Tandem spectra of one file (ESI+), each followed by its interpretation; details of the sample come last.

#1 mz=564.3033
(86.0964, 79) = C5H12N+;(120.0808, 100) = C8H10N+;(143.1179, 56) = C7H15N2O+;(171.1127, 12) = C8H15N2O2+;(217.0977, 9) = C12H13N2O2+;(235.1079, 24) = C12H15N2O3+;(240.1340, 7) = C11H18N3O3+;(258.1445, 6) = C11H20N3O4+;(263.1026, 73) = C13H15N2O4+;(268.1286, 5) = C12H18N3O4+;(320.1238, 94) = C15H18N3O5+;(321.1270, 5);(369.1921, 10) = C20H25N4O3+ loss of C7H17NO5;(387.2036, 16);(405.2112, 7)
Interpretation: C27H42N5O8+; most likely C27H41N5O8 as [M+H]+. No structure assigned. Likely class: Polypeptides. RT = 3.7 min

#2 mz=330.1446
(60.9870, 7);(72.0806, 7) = C4H10N+;(90.9765, 23);(203.0809, 8) = C11H11N2O2+ loss of C6H9NO2;(213.0651, 8) = C12H9N2O2+ loss of C5H11NO2;(224.8947, 8);(231.0759, 28) = C12H11N2O3+ loss of C5H9NO;(237.9081, 31);(242.9075, 26);(266.1279, 8) = C16H16N3O+ loss of CH2O2 + H2O;(284.1388, 100) = C16H18N3O2+ loss of CH2O2;(330.1440, 8) = precursor
Interpretation: C17H20N3O4+; most likely C17H19N3O4 as [M+H]+. No structure assigned. RT = 4.8 min.
Candidates for C17H19N3O4 [M+H]+, with the chance of each: Cc1cc(=O)c(C(=O)NC(C(=O)O)C(C)C)nn1-c1ccccc1 (in silico): 17% | something else: 83%

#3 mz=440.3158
(422.3052, 53) = C28H40NO2+ loss of H2O;(423.3090, 6);(440.3157, 100) = precursor
Interpretation: The ion is C28H42NO3+. RT = 5.2 min

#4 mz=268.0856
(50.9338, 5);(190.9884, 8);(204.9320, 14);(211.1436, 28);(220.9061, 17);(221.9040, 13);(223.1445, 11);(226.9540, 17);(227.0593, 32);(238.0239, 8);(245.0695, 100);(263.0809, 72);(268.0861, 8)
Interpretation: No annotation. RT = 3.9 min

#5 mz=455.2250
(111.0900, 5);(167.8117, 6);(189.1120, 6) = C9H17O4+;(211.0944, 52) = C9H16NaO4+;(245.1365, 5) = C10H22NaO5+;(267.1201, 42) = C12H20NaO5+ loss of C9H16O4;(330.7218, 5);(347.7445, 5);(455.2248, 100) = precursor
Interpretation: C21H36NaO9+; most likely C21H36O9 as [M+Na]+. No structure assigned. Likely class: Glycerolipids. RT = 5.0 min

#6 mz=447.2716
(105.9094, 2);(124.9827, 2);(219.8595, 2);(429.2618, 10) = C24H38NaO5+ loss of H2O;(447.2714, 100) = precursor
Interpretation: The ion is C24H40NaO6+. RT = 5.1 min

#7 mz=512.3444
(70.0652, 51) = C4H8N+;(86.0965, 41) = C5H12N+;(143.1179, 12) = C7H15N2O+;(171.1126, 14) = C8H15N2O2+;(183.1500, 5) = C10H19N2O+;(229.1545, 100) = C11H21N2O3+
Interpretation: The ion is C25H46N5O6+. RT = 3.9 min

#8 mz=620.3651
(72.0808, 13) = C4H10N+;(86.0964, 90) = C5H12N+;(120.0807, 43) = C8H10N+;(197.1278, 16) = C10H17N2O2+;(215.1389, 36) = C10H19N2O3+;(219.1493, 100) = C13H19N2O+;(243.1337, 74) = C11H19N2O4+;(247.1441, 65) = C14H19N2O2+;(261.1436, 5) = C11H21N2O5+
Interpretation: The ion is C31H50N5O8+. RT = 4.0 min

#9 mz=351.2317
(50.9047, 2);(81.0697, 2) = C6H9+;(107.0856, 5) = C8H11+;(109.1007, 2) = C8H13+;(123.0803, 2) = C8H11O+;(125.0594, 3) = C7H9O2+;(147.1173, 5) = C11H15+;(157.1006, 3) = C12H13+ loss of C12H18O2;(197.7951, 2);(211.1480, 5) = C16H19+ loss of C8H12O2;(215.1406, 3);(225.1276, 4) = C16H17O+ loss of C8H14O;(225.1634, 5) = C17H21+ loss of C7H10O2;(227.1414, 2);(241.1222, 5) = C16H17O2+ loss of C8H14;(243.1373, 3) = C16H19O2+ loss of C8H12;(269.1527, 3) = C18H21O2+ loss of C6H10;(283.1700, 4) = C19H23O2+ loss of C5H8;(305.2265, 4) = C23H29+ loss of CH2O2;(315.2094, 3);(323.2375, 16) = C23H31O+ loss of CO;(333.2218, 13) = C24H29O+ loss of H2O;(351.2320, 100) = precursor
Interpretation: The ion is C24H31O2+. Likely class: Steroids and steroid derivatives. RT = 4.8 min

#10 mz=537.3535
(84.0445, 4) = C4H6NO+;(84.0802, 4);(129.0659, 51) = C5H9N2O2+;(130.0500, 33) = C5H8NO3+;(147.0764, 97) = C5H11N2O3+;(174.9032, 4);(208.1102, 5);(209.1324, 18) = C16H17+;(223.1491, 6);(227.1434, 7) = C16H19O+;(295.2053, 7) = C21H27O+;(319.2417, 44);(337.2524, 100);(338.2528, 6);(449.3590, 5);(468.1611, 5);(483.3231, 39) = C29H43N2O4+ loss of 3 H2O;(485.4471, 6)
Interpretation: C29H48N2O7, [M+H]+: Gln-CA or an isomer (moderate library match). OC1CC2C(C(O)CC3CC(O)CCC32C)C2CCC(C(C)CCC(=O)NC(CCC(N)=O)C(=O)O)C12C. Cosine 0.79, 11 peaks. RT = 4.7 min

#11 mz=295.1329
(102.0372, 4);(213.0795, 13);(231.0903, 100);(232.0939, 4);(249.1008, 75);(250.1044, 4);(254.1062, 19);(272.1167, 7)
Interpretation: No annotation. RT = 4.0 min

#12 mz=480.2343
(70.0653, 8) = C4H8N+;(86.0965, 41) = C5H12N+;(130.0649, 34) = C9H8N+;(132.0803, 29) = C9H10N+;(141.1019, 16) = C7H13N2O+;(144.0806, 69) = C10H10N+;(156.0808, 98) = C11H10N+;(159.0915, 22) = C10H11N2+;(168.0806, 21) = C12H10N+;(170.0599, 19) = C11H8NO+;(174.0914, 25) = C11H12NO+;(183.0919, 97) = C12H11N2+;(184.0754, 21) = C12H10NO+;(186.0921, 7) = C12H12NO+;(201.1019, 48) = C12H13N2O+;(210.0912, 10) = C14H12NO+;(212.0702, 16) = C13H10NO2+;(225.1031, 18) = C14H13N2O+;(229.1177, 6) = C10H17N2O4+;(240.1017, 21) = C15H14NO2+;(258.1126, 62) = C15H16NO3+;(273.1593, 18) = C16H21N2O2+;(276.1232, 22) = C15H18NO4+;(294.1321, 19);(301.1544, 100) = C17H21N2O3+ loss of C6H13NO5;(342.1813, 67) = C19H24N3O3+ loss of C4H10O5;(384.1860, 5);(468.1120, 5)
Interpretation: C23H34N3O8+; most likely C23H33N3O8 as [M+H]+. No structure assigned. Likely class: Carboxylic acids and derivatives. RT = 3.9 min

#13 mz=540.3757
(70.0652, 38) = C4H8N+;(86.0964, 24) = C5H12N+;(185.1645, 26) = C10H21N2O+;(213.1595, 28) = C11H21N2O2+;(215.1390, 100) = C10H19N2O3+;(229.1539, 6) = C11H21N2O3+
Interpretation: The ion is C27H50N5O6+. Likely class: Polypeptides. RT = 3.8 min

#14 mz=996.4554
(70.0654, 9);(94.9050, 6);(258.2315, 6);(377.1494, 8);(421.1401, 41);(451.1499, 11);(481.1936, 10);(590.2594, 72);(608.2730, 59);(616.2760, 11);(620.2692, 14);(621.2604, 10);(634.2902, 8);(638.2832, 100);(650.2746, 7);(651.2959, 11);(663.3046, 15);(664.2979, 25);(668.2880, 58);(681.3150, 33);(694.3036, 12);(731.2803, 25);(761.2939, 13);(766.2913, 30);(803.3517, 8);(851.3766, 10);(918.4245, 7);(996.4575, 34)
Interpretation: Unknown. RT = 3.8 min

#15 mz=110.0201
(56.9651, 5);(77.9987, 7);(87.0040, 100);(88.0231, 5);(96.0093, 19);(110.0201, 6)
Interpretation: Unknown. RT = 4.1 min

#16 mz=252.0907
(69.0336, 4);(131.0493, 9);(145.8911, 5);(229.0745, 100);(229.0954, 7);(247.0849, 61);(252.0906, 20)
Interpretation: Unassigned. RT = 4.3 min

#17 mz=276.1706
(95.0603, 30) = C5H7N2+ loss of C10H15NO2;(138.1277, 12) = C9H16N+ loss of C6H6N2O2;(150.1278, 14) = C10H16N+ loss of C5H6N2O2;(162.1026, 7) = C9H12N3+ loss of C6H10O2;(189.0433, 4);(208.8830, 11);(226.8936, 21);(232.1808, 100) = C14H22N3+ loss of CO2;(235.1691, 10);(252.8721, 8)
Interpretation: The ion is C15H22N3O2+. RT = 3.9 min.
Candidates for C15H21N3O2 [M+H]+, with the chance of each: CCCCCc1cccn1C(Cc1cnc[nH]1)C(=O)O (in silico): 12% | something else: 88%

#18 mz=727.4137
(70.0652, 14) = C4H8N+;(72.0809, 5) = C4H10N+;(86.0964, 28) = C5H12N+;(159.0918, 100) = C10H11N2+;(211.1079, 6) = C10H15N2O3+;(215.1392, 25) = C10H19N2O3+;(228.1345, 88) = C10H18N3O3+;(258.1608, 10) = C15H20N3O+;(282.1801, 7);(414.2122, 24)
Interpretation: C36H55N8O8+; most likely C36H54N8O8 as [M+H]+. No structure assigned. Likely class: Polypeptides. RT = 3.8 min

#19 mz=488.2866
(86.0964, 19) = C5H12N+;(130.0651, 12) = C9H8N+;(141.1021, 6) = C7H13N2O+;(159.0917, 21) = C10H11N2+;(170.0599, 6) = C11H8NO+;(187.0865, 19) = C11H11N2O+;(189.1233, 9) = C8H17N2O3+;(198.1275, 6) = C14H16N+;(199.1803, 4) = C11H23N2O+;(200.1432, 21) = C14H18N+;(227.1539, 14) = C15H19N2+;(255.1489, 46) = C16H19N2O+;(272.1754, 100) = C16H22N3O+;(273.1803, 4);(283.1440, 5) = C17H19N2O2+;(300.1704, 10) = C17H22N3O2+ loss of C8H16N2O3
Interpretation: C25H38N5O5+; most likely C25H37N5O5 as [M+H]+. No structure assigned. Likely class: Polypeptides. RT = 3.8 min.
Candidates for C25H37N5O5 [M+H]+, with the chance of each: CC(C)CC(NC(=O)C(N)Cc1c[nH]c2ccccc12)C(=O)NC(CC(C)C)C(=O)NCC(=O)O (in silico): 6% | CCC(C)C(NC(=O)C(N)Cc1c[nH]c2ccccc12)C(=O)NC(CC(C)C)C(=O)NCC(=O)O (in silico): 5% | something else: 89%

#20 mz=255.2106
(79.0543, 2) = C6H7+ loss of C13H20;(81.0698, 2) = C6H9+ loss of C13H18;(93.0702, 2) = C7H9+ loss of C12H18;(95.0853, 4) = C7H11+ loss of C12H16;(105.0701, 3) = C8H9+ loss of C11H18;(107.0857, 2) = C8H11+ loss of C11H16;(109.1014, 3) = C8H13+ loss of C11H14;(117.0500, 2);(119.0856, 3) = C9H11+ loss of C10H16;(121.1009, 2) = C9H13+ loss of C10H14;(131.0855, 3) = C10H11+ loss of C9H16;(133.1010, 3) = C10H13+ loss of C9H14;(135.1172, 2) = C10H15+ loss of C9H12;(140.9225, 2);(145.1012, 9) = C11H13+ loss of C8H14;(147.1166, 12) = C11H15+ loss of C8H12;(159.1165, 10) = C12H15+ loss of C7H12;(161.1327, 10) = C12H17+ loss of C7H10;(171.1162, 3) = C13H15+ loss of C6H12;(173.1325, 11) = C13H17+ loss of C6H10;(185.1327, 2) = C14H17+ loss of C5H10;(199.1481, 3) = C15H19+ loss of C4H8;(204.9329, 3);(223.1156, 2);(232.9280, 4);(244.8870, 2);(250.9374, 3);(255.2104, 100) = precursor
Interpretation: The ion is C19H27+. Likely class: Steroids and steroid derivatives. RT = 5.0 min

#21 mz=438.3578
(70.0655, 7) = C4H8N+;(72.0811, 5) = C4H10N+;(95.0854, 8) = C7H11+;(112.1109, 4);(128.1070, 6) = C7H14NO+;(199.1490, 6) = C15H19+;(201.1637, 8) = C15H21+;(208.0164, 5);(227.1785, 9) = C17H23+;(241.1949, 18);(251.1793, 20);(253.1710, 5);(253.1951, 32);(267.2117, 5);(349.2901, 60);(366.3154, 38) = C26H40N+ loss of H8O4;(367.2973, 10);(384.3258, 62) = C26H42NO+ loss of 3 H2O;(385.3324, 6);(402.3360, 100) = C26H44NO2+ loss of 2 H2O;(420.3480, 43) = C26H46NO3+ loss of H2O;(438.3559, 11) = precursor
Interpretation: C26H48NO4+; most likely C26H47NO4 as [M+H]+. No structure assigned. Likely class: Steroids and steroid derivatives. RT = 4.4 min.
Candidates for C26H47NO4 [M+H]+, with the chance of each: CC(CCC(O)CCN)C1CCC2C3C(O)CC4CC(O)CCC4(C)C3CC(O)C12C (in silico): 7% | CC(N)C(O)CCC(C)C1CCC2C3C(O)CC4CC(O)CCC4(C)C3CC(O)C12C (in silico): 5% | something else: 88%

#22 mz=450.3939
(80.9477, 2);(108.0131, 3);(283.9698, 3);(326.1264, 2);(396.3624, 48) = C28H46N+ loss of 3 H2O;(414.3728, 52) = C28H48NO+ loss of 2 H2O;(415.3756, 4);(419.2218, 5);(420.2295, 6);(432.3831, 40) = C28H50NO2+ loss of H2O;(450.3937, 100) = precursor
Interpretation: C28H52NO3+; most likely C28H51NO3 as [M+H]+. No structure assigned. Likely class: Steroids and steroid derivatives. RT = 5.1 min

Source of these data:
Study organism: Mammalia
Instrument: Q Exactive
Study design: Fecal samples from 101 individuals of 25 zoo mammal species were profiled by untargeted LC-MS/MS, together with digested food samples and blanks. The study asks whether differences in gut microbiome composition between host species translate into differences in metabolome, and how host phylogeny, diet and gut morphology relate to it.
Sample metadata: method: LC-MS/MS, Q Exactive, DDA; material: in vitro digested food; extract: 50% methanol
Dataset: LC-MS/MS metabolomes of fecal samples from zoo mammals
